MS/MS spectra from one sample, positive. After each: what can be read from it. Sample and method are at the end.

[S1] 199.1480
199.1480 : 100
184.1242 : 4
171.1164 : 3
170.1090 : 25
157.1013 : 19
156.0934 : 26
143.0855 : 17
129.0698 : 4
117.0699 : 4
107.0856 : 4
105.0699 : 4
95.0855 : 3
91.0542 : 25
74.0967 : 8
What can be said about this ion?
Ion formula C15H19+; adduct and structure open. (p = 0.99). tR 6.1 min.
Peaks:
  199.1480 precursor
  184.1242 C14H16+•
  171.1164 C13H15+
  170.1090 C13H14+•
  157.1013 C12H13+
  156.0934 C12H12+•
  143.0855 C11H11+
  129.0698 C10H9+
  117.0699 C9H9+
  107.0856 C8H11+
  105.0699 C8H9+
  95.0855 C7H11+
  91.0542 C7H7+

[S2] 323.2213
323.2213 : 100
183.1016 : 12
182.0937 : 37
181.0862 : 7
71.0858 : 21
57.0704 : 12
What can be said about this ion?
Likely formula C19H30O4 ([M+H]+, ion C19H31O4+). Likely class: Pyrans. (p = 0.70). tR 6.2 min.
Peaks:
  323.2213 precursor
  183.1016 C10H15O3+
  182.0937 C10H14O3+•
  181.0862 C10H13O3+
  71.0858 C5H11+
  57.0704 C4H9+

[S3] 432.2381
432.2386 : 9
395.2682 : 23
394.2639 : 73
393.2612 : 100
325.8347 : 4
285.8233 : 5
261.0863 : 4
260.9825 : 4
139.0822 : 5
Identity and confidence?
Unassigned. tR 6.2 min.

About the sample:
Source given for the study: C57BL/6N
MS platform: Q Exactive
Time: pre sleep deprivation
Latitude and longitude as deposited: 42.06 N, 87.67 W
Extract: methanol-water (1:1)
Method: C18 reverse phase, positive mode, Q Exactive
Material: rodent bedding
Title: ONR Primary - Stool
Accession: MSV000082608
